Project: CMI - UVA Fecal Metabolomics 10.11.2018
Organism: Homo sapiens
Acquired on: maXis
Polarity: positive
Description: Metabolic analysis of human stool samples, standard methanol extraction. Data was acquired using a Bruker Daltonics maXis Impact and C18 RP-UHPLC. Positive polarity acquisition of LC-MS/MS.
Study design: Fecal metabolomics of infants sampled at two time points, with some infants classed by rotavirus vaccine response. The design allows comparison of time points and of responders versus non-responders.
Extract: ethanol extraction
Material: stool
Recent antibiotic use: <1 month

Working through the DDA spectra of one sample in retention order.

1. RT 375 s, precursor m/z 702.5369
{"ms2": [[702.5384, 97, "C35H76NO12+ precursor"], [686.5109, 25, "C34H72NO12+ (CH4 lost)"], [685.5132, 50, "C35H73O12+ (NH3 lost)"], [503.3080, 21, "C22H47O12+"], [221.1420, 25, "C13H19NO2+•"], [183.2125, 13, "C13H27+"], [177.1137, 57, "C8H17O4+"], [133.0871, 100, "C6H13O3+"], [89.0602, 76, "C4H9O2+"], [85.0999, 15]]}
ID: Composition C35H76NO12+; not identified further. Class: Organooxygen compounds.

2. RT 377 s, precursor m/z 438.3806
{"ms2": [[422.3547, 13], [421.3529, 35], [240.1511, 15], [239.1499, 100, "C10H23O6+"], [195.1266, 11], [177.1113, 13], [133.0868, 72], [113.1331, 10, "C8H17+"], [89.0605, 55], [85.1013, 15, "C6H13+"]]}
ID: Ion C23H52NO6+, likely [M+NH4]+ of C23H48O6; structure open.
Candidates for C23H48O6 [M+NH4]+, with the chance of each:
2-[2-[2-[2-(2-tridecoxyethoxy)ethoxy]ethoxy]ethoxy]ethanol, CCCCCCCCCCCCCOCCOCCOCCOCCOCCO: 30%
not listed: 70%

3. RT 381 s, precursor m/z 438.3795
{"ms2": [[421.3554, 32, "C23H49O6+ (NH3 lost)"], [239.1496, 100, "C10H23O6+"], [195.1266, 14], [183.2119, 16, "C13H27+"], [177.1143, 25], [151.0972, 19, "C6H15O4+"], [133.0873, 83], [113.1330, 16, "C8H17+"], [89.0599, 95], [85.1002, 13]]}
ID: Ion C23H52NO6+, likely [M+NH4]+ of C23H48O6; structure open.
Candidates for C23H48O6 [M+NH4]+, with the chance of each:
2-[2-[2-[2-(2-tridecoxyethoxy)ethoxy]ethoxy]ethoxy]ethanol, CCCCCCCCCCCCCOCCOCCOCCOCCOCCO: 30%
not listed: 70%

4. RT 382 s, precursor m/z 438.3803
{"ms2": [[422.3589, 8], [421.3573, 30], [240.1562, 9], [239.1504, 100, "C10H23O6+"], [195.1233, 9, "C8H19O5+"], [177.1128, 17], [134.0908, 11], [133.0866, 70], [89.0598, 63], [85.1015, 17, "C6H13+"]]}
ID: Ion C23H52NO6+, likely [M+NH4]+ of C23H48O6; structure open.
Candidates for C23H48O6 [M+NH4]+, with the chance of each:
2-[2-[2-[2-(2-tridecoxyethoxy)ethoxy]ethoxy]ethoxy]ethanol, CCCCCCCCCCCCCOCCOCCOCCOCCOCCO: 30%
not listed: 70%

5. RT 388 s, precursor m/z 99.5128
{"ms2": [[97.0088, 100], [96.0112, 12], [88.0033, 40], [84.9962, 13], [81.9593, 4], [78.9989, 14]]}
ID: Unassigned.

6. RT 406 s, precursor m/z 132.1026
{"ms2": [[132.1031, 36, "C6H14NO2+ precursor"], [115.9607, 5], [107.0135, 7], [98.0085, 8], [86.0968, 100, "C5H12N+ (CH2O2 lost)"]]}
ID: Ion C6H14NO2+, likely [M+H]+ of C6H13NO2; structure open.
Candidates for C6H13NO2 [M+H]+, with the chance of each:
Isoleucine, CCC(C)C(N)C(=O)O: 30%
Leucine, CC(C)CC(N)C(=O)O: 5%
not listed: 65%

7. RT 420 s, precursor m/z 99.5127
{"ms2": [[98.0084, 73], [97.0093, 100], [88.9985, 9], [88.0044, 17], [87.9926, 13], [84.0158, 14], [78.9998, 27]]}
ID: Unassigned.

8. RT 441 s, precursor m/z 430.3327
{"ms2": [[412.2449, 8], [369.7836, 8], [333.2029, 7], [215.0404, 8], [167.1031, 7], [166.0880, 61, "C9H12NO2+"], [135.9242, 10], [121.0421, 10], [120.0814, 100, "C8H10N+"], [103.0468, 9]]}
ID: Composition C27H44NO3+; not identified further.

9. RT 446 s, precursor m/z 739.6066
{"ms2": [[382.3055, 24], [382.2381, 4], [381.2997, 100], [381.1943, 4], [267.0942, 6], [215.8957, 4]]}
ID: Not annotated.

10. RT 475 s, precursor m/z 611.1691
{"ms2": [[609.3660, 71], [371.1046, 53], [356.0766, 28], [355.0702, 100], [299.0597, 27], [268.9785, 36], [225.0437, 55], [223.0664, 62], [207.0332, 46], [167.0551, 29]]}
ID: No annotation.

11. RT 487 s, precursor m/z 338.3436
{"ms2": [[338.3446, 100, "C22H44NO+ precursor"], [321.3176, 36, "C22H41O+ (NH3 lost)"], [303.3079, 16, "C22H39+ (H2O + NH3 lost)"], [226.2175, 10, "C14H28NO+"], [128.1089, 12], [121.1020, 10, "C9H13+"], [111.1177, 14, "C8H15+"], [109.1007, 12], [97.1025, 12, "C7H13+"], [83.0868, 22, "C6H11+"]]}
ID: Ion C22H44NO+, likely [M+H]+ of C22H43NO; structure open. Class: Fatty Acyls.

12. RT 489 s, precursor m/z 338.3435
{"ms2": [[338.3444, 100, "C22H44NO+ precursor"], [321.3177, 32, "C22H41O+ (NH3 lost)"], [303.3084, 20], [142.1243, 9, "C8H16NO+"], [135.1179, 12, "C10H15+"], [121.1027, 11, "C9H13+"], [111.1176, 13, "C8H15+"], [97.1015, 22, "C7H13+"], [95.0854, 10, "C7H11+"], [83.0853, 17, "C6H11+"]]}
ID: Ion C22H44NO+, likely [M+H]+ of C22H43NO; structure open.
